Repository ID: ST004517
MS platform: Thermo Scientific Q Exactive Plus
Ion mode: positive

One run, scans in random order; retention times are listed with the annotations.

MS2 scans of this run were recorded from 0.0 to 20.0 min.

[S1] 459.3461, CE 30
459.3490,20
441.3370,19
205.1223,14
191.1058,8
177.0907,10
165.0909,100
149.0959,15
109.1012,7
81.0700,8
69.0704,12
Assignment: Ion formula C29H47O4+; adduct and structure open. Confidence 1.00. Eluted at 14.86 min.
Fragment ions: 459.3490: precursor; 441.3370: C29H45O3+; 205.1223: C13H17O2+; 191.1058: C12H15O2+; 177.0907: C11H13O2+; 165.0909: C10H13O2+; 149.0959: C10H13O+; 109.1012: C8H13+; 81.0700: C6H9+; 69.0704: C5H9+

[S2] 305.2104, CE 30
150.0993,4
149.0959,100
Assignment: Ion C19H29O3+, likely [M+H]+ of C19H28O3; structure open. Confidence 0.97. Eluted at 13.78 min.
Fragment ions: 149.0959: C10H13O+
Possible structures for C19H28O3 [M+H]+ (probability): Cc1cc(C)c2c(c1C)OC(C)(CCCC(C)C(=O)O)CC2 (in silico): 0.15; other: 0.85

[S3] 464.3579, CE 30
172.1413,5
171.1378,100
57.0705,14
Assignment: [M+NH4]+ of C24H46O7: Tetraethylene glycol di(2-ethylhexanoate), CCCCC(CC)C(=O)OCCOCCOCCOCCOC(=O)C(CC)CCCC. Class: Fatty Acyls. Confidence 0.90. Eluted at 14.77 min.
Fragment ions: 171.1378: C10H19O2+ (piece *CCOC(=O)C(CC)CCCC); 57.0705: C4H9+ (piece *CCCC)
Possible structures for C24H46O7 [M+NH4]+ (probability): Tetraethylene glycol di(2-ethylhexanoate), CCCCC(CC)C(=O)OCCOCCOCCOCCOC(=O)C(CC)CCCC: 0.90; other: 0.10

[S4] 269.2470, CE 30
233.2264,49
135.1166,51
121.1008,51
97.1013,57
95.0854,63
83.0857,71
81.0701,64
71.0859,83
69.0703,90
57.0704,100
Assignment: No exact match. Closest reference: 16-hydroxypalmitic acid, O=C(O)CCCCCCCCCCCCCCCO ([M+H-H2O]+ 255.2319), shifted by +14.0157 (+CH2). That gives C17H33O2+. Reads as one more CH2 (methylated form or homolog). Eluted at 13.63 min.
Fragment ions: 233.2264: C17H29+; 135.1166: C10H15+; 121.1008: C9H13+; 97.1013: C7H13+; 95.0854: C7H11+; 83.0857: C6H11+; 81.0701: C6H9+; 71.0859: C5H11+; 69.0703: C5H9+; 57.0704: C4H9+

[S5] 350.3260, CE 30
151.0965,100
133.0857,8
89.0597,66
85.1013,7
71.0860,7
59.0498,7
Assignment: Ion C19H44NO4+, likely [M+NH4]+ of C19H40O4; structure open. Confidence 0.94. Eluted at 14.73 min.
Fragment ions: 151.0965: C6H15O4+; 85.1013: C6H13+; 71.0860: C5H11+; 59.0498: C3H7O+
Possible structures for C19H40O4 [M+NH4]+ (probability): 2-[2-(2-tridecoxyethoxy)ethoxy]ethanol, CCCCCCCCCCCCCOCCOCCOCCO: 0.50; 2-[2-(2-tridecan-2-yloxyethoxy)ethoxy]ethanol, CCCCCCCCCCCC(C)OCCOCCOCCO: 0.09; other: 0.41

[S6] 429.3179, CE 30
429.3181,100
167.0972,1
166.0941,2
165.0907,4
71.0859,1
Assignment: Ion C22H46NaO6+, likely [M+Na]+ of C22H46O6; structure open. Class: Organooxygen compounds. Another ion of the same compound would help confirm this. Confidence 0.92. Eluted at 14.19 min.
Fragment ions: 429.3181: precursor; 165.0907: C10H13O2+; 71.0859: C5H11+

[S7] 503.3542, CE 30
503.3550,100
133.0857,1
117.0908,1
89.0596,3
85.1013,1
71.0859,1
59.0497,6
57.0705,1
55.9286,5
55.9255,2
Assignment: Ion C25H52NaO8+, likely [M+Na]+ of C25H52O8; structure open. Class: Organooxygen compounds. Another ion of the same compound would help confirm this. Confidence 0.91. Eluted at 13.76 min.
Fragment ions: 503.3550: precursor; 133.0857: C6H13O3+; 117.0908: C6H13O2+; 89.0596: C4H9O2+; 85.1013: C6H13+; 71.0859: C5H11+; 59.0497: C3H7O+; 57.0705: C4H9+

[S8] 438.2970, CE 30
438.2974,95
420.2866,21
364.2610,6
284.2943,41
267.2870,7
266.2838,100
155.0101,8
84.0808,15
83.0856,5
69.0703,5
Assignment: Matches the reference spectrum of LPE O-16:1: C21H44NO6P, ion [M+H]+. Eluted at 13.50 min.
Fragment ions: 438.2974: precursor; 420.2866: C21H43NO5P+; 364.2610: C18H39NO4P+; 284.2943: C18H38NO+; 266.2838: C18H36N+; 155.0101: C3H8O5P+; 84.0808: C5H10N+; 83.0856: C6H11+

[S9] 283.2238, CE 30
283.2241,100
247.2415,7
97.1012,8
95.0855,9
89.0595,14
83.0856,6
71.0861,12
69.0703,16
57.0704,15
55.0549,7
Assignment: Ion C15H32NaO3+, likely [M+Na]+ of C15H32O3; structure open. Class: Organooxygen compounds. Another ion of the same compound would help confirm this. Confidence 0.90. Eluted at 14.05 min.
Fragment ions: 283.2241: precursor; 97.1012: C7H13+; 95.0855: C7H11+; 83.0856: C6H11+; 71.0861: C5H11+; 69.0703: C5H9+; 57.0704: C4H9+; 55.0549: C4H7+

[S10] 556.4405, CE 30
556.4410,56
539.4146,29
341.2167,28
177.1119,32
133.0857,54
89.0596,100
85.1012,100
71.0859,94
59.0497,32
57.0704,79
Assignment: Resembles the [M+NH4]+ spectrum of Polidocanol (CCCCCCCCCCCCOCCOCCOCCOCCOCCOCCOCCOCCOCCO, m/z 600.4681); the precursor differs by -C2H4O. Ion C28H62NO9+, neutral C28H58O9. The link is tentative. Eluted at 14.25 min.
Fragment ions: 556.4410: precursor; 539.4146: C28H59O9+; 177.1119: C8H17O4+; 133.0857: C6H13O3+; 89.0596: C4H9O2+; 85.1012: C6H13+; 71.0859: C5H11+; 57.0704: C4H9+
